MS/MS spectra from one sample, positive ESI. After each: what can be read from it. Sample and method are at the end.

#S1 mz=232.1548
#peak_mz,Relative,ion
56.0504,39,
58.0661,32,
60.0817,76,C3H10N+ (C8H12O4 lost)
75.0449,315,C3H7O2+ (C8H15NO2 lost)
85.0292,999,C4H5O2+ (C7H17NO2 lost)
86.0244,172,C3H4NO2+ (C8H18O2 lost)
102.0557,190,C4H8NO2+ (C7H14O2 lost)
104.0349,32,
113.0353,54,
116.0711,162,C5H10NO2+ (C6H12O2 lost)
140.0822,147,
142.0615,221,
156.0407,211,
157.0248,706,
157.0974,38,
158.0286,45,
171.0405,97,
173.0815,135,C8H13O4+ (C3H9N lost)
175.0355,99,
203.1032,164,
204.1067,47,
232.1543,291,C11H22NO4+ (precursor)
ID: Fragments are those of a acylcarnitine. Mass fits CAR 4:0, C11H21NO4, as [M+H]+. Branching and the place of the chain on the backbone are not determined. Retention time: 1.7 min.

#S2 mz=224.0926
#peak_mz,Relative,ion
58.0661,47,C3H8N+ (C8H6O4 lost)
69.0344,251,C4H5O+ (C7H9NO3 lost)
83.0499,113,C5H7O+ (C6H7NO3 lost)
85.0292,84,C4H5O2+ (C7H9NO2 lost)
93.0706,137,C7H9+ (C4H5NO4 lost)
102.1284,176,
103.0398,42,C4H7O3+ (C7H7NO lost)
111.0446,100,C6H7O2+ (C5H7NO2 lost)
119.0194,57,
121.0651,78,C8H9O+ (C3H5NO3 lost)
129.0551,148,C6H9O3+ (C5H5NO lost)
142.0353,53,
147.0654,80,C6H11O4+ (C5H3N lost)
164.0709,291,C9H10NO2+ (C2H4O2 lost)
165.0324,57,
165.0547,131,C9H9O3+ (C2H5NO lost)
165.0756,101,
178.0499,76,C9H8NO3+ (C2H6O lost)
178.0870,51,C10H12NO2+ (CH2O2 lost)
196.0609,999,C9H10NO4+ (C2H4 lost)
197.0647,80,
224.0922,639,C11H14NO4+ (precursor)
ID: Tentative composition C11H14NO4+. Retention time: 1.9 min.

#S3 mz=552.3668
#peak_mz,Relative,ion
59.0613,595,
60.0816,72,C3H10N+
86.0972,252,C5H12N+
88.1128,302,C5H14N+
104.1076,755,C5H14NO+
125.0002,109,C2H6O4P+
184.0739,999,
494.3270,262,C24H49NO7P+ (C3H6O lost)
495.3260,52,
520.3415,318,C26H51NO7P+ (CH4O lost)
521.3434,55,
552.3737,76,C27H55NO8P+ (precursor)
ID: Ion formula C27H55NO8P+; adduct and structure open. Class: Glycerophospholipids. Retention time: 3.0 min.

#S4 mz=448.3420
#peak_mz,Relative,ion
59.0613,123,
60.0817,195,C3H10N+
67.0551,144,C5H7+
69.0707,68,C5H9+
71.0864,52,C5H11+
79.0550,81,C6H7+
81.0706,141,C6H9+
85.0291,981,C4H5O2+
91.0549,60,C7H7+
93.0706,119,C7H9+
95.0863,132,C7H11+
107.0861,65,C8H11+
109.1017,55,C8H13+
119.0859,38,
121.1018,50,C9H13+
133.1013,44,C10H13+
144.1023,60,C7H14NO2+
149.0236,364,C8H5O3+
150.0270,69,
157.0495,40,C7H9O4+
167.0342,54,C8H7O4+
448.3427,999,C27H46NO4+ (precursor)
ID: Ion formula C27H46NO4+; adduct and structure open. Class: Fatty Acyls. Retention time: 3.2 min.

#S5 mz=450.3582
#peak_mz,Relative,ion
50.0403,42,
57.0707,33,
59.0613,186,
60.0817,205,C3H10N+
67.0552,182,C5H7+
69.0708,68,C5H9+
81.0707,235,C6H9+
83.0498,48,C5H7O+
83.0863,37,
85.0292,999,C4H5O2+
86.0323,30,
88.1128,113,C5H14N+
93.0705,41,C7H9+
95.0862,227,C7H11+
109.1018,86,C8H13+
123.1172,35,
144.1023,60,C7H14NO2+
321.0294,128,
377.0921,204,
378.0960,31,
433.1552,84,
450.3587,971,C27H48NO4+ (precursor)
ID: [M+H]+ of CAR 20:3, C27H47NO4 (rule-based lipid annotation). Retention time: 3.6 min.

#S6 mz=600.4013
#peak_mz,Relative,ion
59.0613,525,
60.0815,66,C3H10N+
73.0292,88,C3H5O2+
74.1008,36,
81.0708,57,C6H9+
86.0970,274,C5H12N+
88.1128,341,C5H14N+
89.0604,92,
91.9307,50,
102.1283,71,C6H16N+
103.0398,307,C4H7O3+
104.1076,686,C5H14NO+
125.0004,149,C2H6O4P+
184.0740,999,
185.0782,51,
326.0918,40,
331.1412,52,
600.4017,234,C32H59NO7P+ (precursor)
ID: Level 3: LPC 24:4 | C32H58NO7P | [M+H]+. The chain is known only by its carbons and double bonds. Retention time: 4.7 min.

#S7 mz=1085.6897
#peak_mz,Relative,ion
86.0971,229,C5H12N+
91.9339,45,
104.1076,999,C5H14NO+
184.0747,130,
487.2762,43,
503.2548,175,
546.3550,124,
562.3281,942,
563.3312,184,
1085.6841,157,
ID: Ion formula C52H108KN2O14P2+; adduct and structure open. This ion alone may not settle the call. Retention time: 4.9 min.

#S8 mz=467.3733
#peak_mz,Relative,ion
57.0708,301,C4H9+
59.0613,572,
67.0551,623,C5H7+
69.0707,370,C5H9+
71.0862,280,C5H11+
81.0707,999,C6H9+
83.0863,422,C6H11+
85.0292,331,C4H5O2+
89.0604,359,
91.9337,223,
93.0707,308,C7H9+
95.0862,455,C7H11+
97.1019,310,C7H13+
107.0861,341,C8H11+
109.1018,386,C8H13+
123.1176,594,C9H15+
291.2306,537,
319.2278,288,
337.2379,352,C20H33O4+ (C8H18O lost)
413.3425,620,C28H45O2+ (3 H2O lost)
431.3539,486,C28H47O3+ (2 H2O lost)
449.3630,471,C28H49O4+ (H2O lost)
ID: Ion formula C28H51O5+; adduct and structure open. Retention time: 5.1 min.

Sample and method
Organism: Homo sapiens
Mass spectrometer: Q-Exactive
Preparation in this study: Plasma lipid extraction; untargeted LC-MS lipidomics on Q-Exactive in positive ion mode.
Clinical group: normal control
Material: plasma
Method: positive mode LC-MS, Q-Exactive
Dataset: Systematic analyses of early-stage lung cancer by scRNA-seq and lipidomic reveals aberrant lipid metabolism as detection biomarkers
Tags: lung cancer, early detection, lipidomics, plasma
